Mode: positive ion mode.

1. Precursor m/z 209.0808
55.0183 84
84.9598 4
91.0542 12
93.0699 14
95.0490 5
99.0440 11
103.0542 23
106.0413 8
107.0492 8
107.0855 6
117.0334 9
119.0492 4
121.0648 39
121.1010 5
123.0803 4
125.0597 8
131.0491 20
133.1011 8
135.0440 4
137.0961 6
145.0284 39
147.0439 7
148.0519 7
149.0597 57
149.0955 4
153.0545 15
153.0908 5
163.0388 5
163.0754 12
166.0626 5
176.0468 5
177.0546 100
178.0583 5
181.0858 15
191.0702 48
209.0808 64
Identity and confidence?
Fragment formulas: 191.0702 C11H11O3+, 177.0546 C10H9O3+, 149.0597 C9H9O2+, 145.0284 C9H5O2+, 121.0648 C8H9O+, 55.0183 C3H3O+. C11H12O4, [M+H]+: Sinapaldehyde or an isomer (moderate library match). COc1cc(C=CC=O)cc(OC)c1O. Belongs to Benzenoids / Phenols. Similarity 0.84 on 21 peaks. It comes off at 2.3 min.

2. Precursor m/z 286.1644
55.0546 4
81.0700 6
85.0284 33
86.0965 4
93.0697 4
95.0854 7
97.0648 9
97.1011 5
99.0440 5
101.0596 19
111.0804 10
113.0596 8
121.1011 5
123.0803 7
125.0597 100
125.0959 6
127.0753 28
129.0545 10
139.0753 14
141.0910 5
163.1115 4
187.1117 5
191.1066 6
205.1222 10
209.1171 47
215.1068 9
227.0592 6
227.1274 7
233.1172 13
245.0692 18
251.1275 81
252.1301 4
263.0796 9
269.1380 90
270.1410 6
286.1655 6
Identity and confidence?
Fragments: 269.1380 C14H21O5+, 125.0597 C7H9O2+. Likely formula C14H20O5 ([M+NH4]+, ion C14H24NO5+). Confidence 0.97. It comes off at 2.3 min.
Structure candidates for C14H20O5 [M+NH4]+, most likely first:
47% CC1(C2CCC(C3(C)CCC(=O)O3)O2)CCC(=O)O1
53% something else

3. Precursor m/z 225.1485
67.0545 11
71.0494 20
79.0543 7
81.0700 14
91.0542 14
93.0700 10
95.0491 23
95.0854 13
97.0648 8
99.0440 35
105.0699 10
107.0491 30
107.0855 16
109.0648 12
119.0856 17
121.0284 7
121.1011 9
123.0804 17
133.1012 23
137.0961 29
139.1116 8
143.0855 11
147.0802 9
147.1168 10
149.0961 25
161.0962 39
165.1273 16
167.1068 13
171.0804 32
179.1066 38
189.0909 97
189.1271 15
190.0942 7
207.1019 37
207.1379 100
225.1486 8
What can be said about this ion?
Peaks explained: 207.1379 C13H19O2+, 161.0962 C11H13O+. Likely formula C13H20O3 ([M+H]+, ion C13H21O3+). Confidence 0.91. It comes off at 2.3 min.

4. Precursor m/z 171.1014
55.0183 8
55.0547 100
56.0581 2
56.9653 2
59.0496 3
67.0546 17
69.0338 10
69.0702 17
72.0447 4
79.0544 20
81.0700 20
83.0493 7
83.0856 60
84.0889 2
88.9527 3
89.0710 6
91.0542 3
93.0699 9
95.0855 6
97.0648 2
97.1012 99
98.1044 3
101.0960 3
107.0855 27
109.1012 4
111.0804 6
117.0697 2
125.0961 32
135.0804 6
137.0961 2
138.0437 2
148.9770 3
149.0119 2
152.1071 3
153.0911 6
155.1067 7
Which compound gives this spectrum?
Peaks explained: 125.0961 C8H13O+, 107.0855 C8H11+, 97.1012 C7H13+, 83.0856 C6H11+, 81.0700 C6H9+, 55.0547 C4H7+. Ion formula C9H15O3+; adduct and structure open. Class: Lactones. Confidence 1.00. It comes off at 2.3 min.

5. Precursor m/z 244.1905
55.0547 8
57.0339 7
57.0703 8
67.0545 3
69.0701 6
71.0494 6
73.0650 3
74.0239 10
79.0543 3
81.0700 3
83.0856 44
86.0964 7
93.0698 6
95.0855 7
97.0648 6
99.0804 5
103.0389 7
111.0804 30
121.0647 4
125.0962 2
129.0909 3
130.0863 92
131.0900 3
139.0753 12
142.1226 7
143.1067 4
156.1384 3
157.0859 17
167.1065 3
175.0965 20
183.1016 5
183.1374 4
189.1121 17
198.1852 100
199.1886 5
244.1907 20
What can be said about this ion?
Fragments: 198.1852 C12H24NO+, 130.0863 C6H12NO2+. Likely formula C13H25NO3 ([M+H]+, ion C13H26NO3+). Confidence 0.91. It comes off at 2.4 min.

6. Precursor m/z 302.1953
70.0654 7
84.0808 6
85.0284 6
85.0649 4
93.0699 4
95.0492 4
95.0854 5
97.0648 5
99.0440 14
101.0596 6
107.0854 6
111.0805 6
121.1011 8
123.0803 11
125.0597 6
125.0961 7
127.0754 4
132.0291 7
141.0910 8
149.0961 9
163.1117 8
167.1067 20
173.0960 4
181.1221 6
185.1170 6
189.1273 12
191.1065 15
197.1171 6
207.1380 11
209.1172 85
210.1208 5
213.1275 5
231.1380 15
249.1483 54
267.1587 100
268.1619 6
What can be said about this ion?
Peaks explained: 267.1587 C15H23O4+, 249.1483 C15H21O3+, 209.1172 C12H17O3+, 167.1067 C10H15O2+. Likely formula C15H24O5 ([M+NH4]+, ion C15H28NO5+). Confidence 0.99. It comes off at 2.4 min.

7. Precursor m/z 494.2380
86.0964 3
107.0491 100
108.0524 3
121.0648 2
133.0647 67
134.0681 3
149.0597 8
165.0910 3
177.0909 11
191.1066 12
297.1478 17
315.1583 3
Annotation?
Assigned ions: 297.1478 C19H21O3+, 191.1066 C12H15O2+, 177.0909 C11H13O2+, 149.0597 C9H9O2+, 133.0647 C9H9O+, 107.0491 C7H7O+. Putatively 1,7-bis(4-hydroxyphenyl)-5-[(2R,3R,4S,5S,6R)-3,4,5-trihydroxy-6-(hydroxymethyl)oxan-2-yl]oxyheptan-3-one (C25H32O9, [M+NH4]+): O=C(CCc1ccc(O)cc1)CC(CCc1ccc(O)cc1)OC1OC(CO)C(O)C(O)C1O No standard was run, so an isomer is possible. Class: Phenylpropanoids and polyketides > Diarylheptanoids. It comes off at 2.4 min.

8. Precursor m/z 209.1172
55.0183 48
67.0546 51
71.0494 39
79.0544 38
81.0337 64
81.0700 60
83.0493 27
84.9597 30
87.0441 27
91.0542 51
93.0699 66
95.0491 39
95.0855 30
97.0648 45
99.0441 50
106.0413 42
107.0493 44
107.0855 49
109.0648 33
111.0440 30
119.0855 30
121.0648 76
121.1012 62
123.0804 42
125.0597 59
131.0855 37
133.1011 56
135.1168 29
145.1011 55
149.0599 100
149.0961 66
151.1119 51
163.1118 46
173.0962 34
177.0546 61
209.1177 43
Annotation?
Fragment formulas: 149.0599 C9H9O2+, 121.0648 C8H9O+, 93.0699 C7H9+. Ion formula C12H17O3+; adduct and structure open. May be an in-source fragment. Confidence 0.99. It comes off at 2.4 min.

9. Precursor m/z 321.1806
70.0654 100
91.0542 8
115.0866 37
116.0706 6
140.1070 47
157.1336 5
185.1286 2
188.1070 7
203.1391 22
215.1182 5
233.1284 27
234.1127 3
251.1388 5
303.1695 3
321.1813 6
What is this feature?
Fragments: 233.1284 C13H17N2O2+, 140.1070 C8H14NO+, 115.0866 C5H11N2O+, 70.0654 C4H8N+. Formula only (level 4): C17H24N2O4, [M+H]+. It comes off at 2.4 min.

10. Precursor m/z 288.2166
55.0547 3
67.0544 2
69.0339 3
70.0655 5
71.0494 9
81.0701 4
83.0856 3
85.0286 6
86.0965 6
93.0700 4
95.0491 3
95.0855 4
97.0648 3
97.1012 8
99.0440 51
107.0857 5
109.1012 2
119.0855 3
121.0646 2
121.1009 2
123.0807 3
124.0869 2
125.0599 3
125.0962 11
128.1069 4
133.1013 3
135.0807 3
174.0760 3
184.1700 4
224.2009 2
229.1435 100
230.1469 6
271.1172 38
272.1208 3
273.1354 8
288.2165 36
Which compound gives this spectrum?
Assigned ions: 229.1435 C12H21O4+, 125.0962 C8H13O+, 99.0440 C5H7O2+. Ion formula C15H30NO4+; adduct and structure open. Confidence 0.95. It comes off at 2.4 min.

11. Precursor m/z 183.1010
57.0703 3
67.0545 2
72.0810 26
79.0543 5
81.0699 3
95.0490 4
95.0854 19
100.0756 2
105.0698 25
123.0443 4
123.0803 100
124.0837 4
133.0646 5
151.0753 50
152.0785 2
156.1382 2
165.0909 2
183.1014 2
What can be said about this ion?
Main product ions: 151.0753 C9H11O2+, 123.0803 C8H11O+, 105.0698 C8H9+, 95.0854 C7H11+. Ion formula C10H15O3+; adduct and structure open. Confidence 1.00. It comes off at 2.5 min.

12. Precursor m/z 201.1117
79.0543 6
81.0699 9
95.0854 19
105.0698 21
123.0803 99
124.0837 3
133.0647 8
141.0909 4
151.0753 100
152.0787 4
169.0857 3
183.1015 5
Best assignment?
Fragments: 151.0753 C9H11O2+, 123.0803 C8H11O+, 105.0698 C8H9+. Ion formula C10H17O4+; adduct and structure open. Confidence 1.00. It comes off at 2.5 min.

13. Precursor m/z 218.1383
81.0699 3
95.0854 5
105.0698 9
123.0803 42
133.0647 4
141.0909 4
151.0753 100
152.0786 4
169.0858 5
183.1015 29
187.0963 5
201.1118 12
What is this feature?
Fragment formulas: 183.1015 C10H15O3+, 151.0753 C9H11O2+, 123.0803 C8H11O+. Ion formula C10H20NO4+; adduct and structure open. Confidence 1.00. It comes off at 2.5 min.

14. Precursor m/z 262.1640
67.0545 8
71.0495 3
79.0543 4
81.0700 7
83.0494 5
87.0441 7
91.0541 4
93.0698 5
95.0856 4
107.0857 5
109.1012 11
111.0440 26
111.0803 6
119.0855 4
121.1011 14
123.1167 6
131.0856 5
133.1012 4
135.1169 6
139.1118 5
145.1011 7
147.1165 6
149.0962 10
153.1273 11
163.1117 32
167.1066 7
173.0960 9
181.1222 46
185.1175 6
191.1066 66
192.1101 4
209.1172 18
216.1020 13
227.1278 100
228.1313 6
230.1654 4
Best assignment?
Fragment formulas: 227.1278 C12H19O4+, 191.1066 C12H15O2+, 181.1222 C11H17O2+, 163.1117 C11H15O+. Likely formula C12H20O5 ([M+NH4]+, ion C12H24NO5+). Confidence 0.98. It comes off at 2.5 min.
Structure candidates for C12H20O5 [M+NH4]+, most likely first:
30% 4-Oxododecanedioic acid, O=C(O)CCCCCCCC(=O)CCC(=O)O
4% 6-Oxododecanedioic acid, O=C(O)CCCCCC(=O)CCCCC(=O)O
66% something else

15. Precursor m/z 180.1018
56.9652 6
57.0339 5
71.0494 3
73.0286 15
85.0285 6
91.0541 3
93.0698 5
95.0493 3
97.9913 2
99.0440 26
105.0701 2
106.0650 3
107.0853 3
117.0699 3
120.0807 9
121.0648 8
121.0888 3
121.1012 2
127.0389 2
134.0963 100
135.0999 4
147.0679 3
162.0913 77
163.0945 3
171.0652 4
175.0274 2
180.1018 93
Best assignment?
Main product ions: 162.0913 C10H12NO+, 134.0963 C9H12N+, 99.0440 C5H7O2+, 73.0286 C3H5O2+. Likely formula C10H13NO2 ([M+H]+, ion C10H14NO2+). Confidence 0.85. It comes off at 2.6 min.

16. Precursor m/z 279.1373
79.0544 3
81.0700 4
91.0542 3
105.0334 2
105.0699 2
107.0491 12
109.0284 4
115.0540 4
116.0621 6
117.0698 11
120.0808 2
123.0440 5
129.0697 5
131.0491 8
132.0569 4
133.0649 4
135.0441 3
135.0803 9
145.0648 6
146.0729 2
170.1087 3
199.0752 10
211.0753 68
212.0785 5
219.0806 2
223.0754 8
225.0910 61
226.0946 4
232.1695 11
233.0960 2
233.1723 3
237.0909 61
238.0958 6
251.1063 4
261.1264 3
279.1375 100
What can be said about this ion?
Main product ions: 237.0909 C16H13O2+, 225.0910 C15H13O2+, 211.0753 C14H11O2+, 199.0752 C13H11O2+, 117.0698 C9H9+, 107.0491 C7H7O+. Likely formula C19H18O2 ([M+H]+, ion C19H19O2+). Confidence 0.90. It comes off at 2.6 min.
Structure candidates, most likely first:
30% Oc1ccc2cc1Oc1ccc(cc1)CCC=CC=CC2 as [M+H]+
5% Oc1ccc2cc1Oc1ccc(cc1)CCC=CC(O)CC2 as [M+H-H2O]+
65% something else

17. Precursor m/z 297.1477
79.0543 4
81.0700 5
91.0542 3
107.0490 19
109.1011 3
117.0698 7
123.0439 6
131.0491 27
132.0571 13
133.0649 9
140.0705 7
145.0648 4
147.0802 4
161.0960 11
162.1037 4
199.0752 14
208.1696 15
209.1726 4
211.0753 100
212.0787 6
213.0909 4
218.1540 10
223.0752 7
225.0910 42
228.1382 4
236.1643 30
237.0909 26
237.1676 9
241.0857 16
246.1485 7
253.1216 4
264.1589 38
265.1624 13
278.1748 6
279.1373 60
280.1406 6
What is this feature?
Ion formula C19H21O3+; adduct and structure open. Confidence 1.00. It comes off at 2.6 min.

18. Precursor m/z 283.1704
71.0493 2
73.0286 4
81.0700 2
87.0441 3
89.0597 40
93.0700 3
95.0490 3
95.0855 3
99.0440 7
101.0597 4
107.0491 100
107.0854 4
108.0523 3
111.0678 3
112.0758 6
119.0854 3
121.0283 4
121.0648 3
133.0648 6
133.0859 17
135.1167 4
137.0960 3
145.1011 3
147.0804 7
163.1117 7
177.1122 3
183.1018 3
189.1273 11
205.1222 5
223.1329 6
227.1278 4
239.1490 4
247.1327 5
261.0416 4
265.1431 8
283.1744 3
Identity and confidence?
Ion formula C19H23O2+; adduct and structure open. Confidence 0.99. It comes off at 2.6 min.

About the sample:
Source given for the study: environmental samples
MS platform: Q Exactive
Preparation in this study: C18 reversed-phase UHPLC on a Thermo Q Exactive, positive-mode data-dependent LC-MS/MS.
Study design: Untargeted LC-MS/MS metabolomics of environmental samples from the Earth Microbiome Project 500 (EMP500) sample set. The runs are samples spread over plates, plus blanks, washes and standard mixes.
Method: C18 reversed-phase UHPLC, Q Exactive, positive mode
Title: EMP 500 Metabolomics
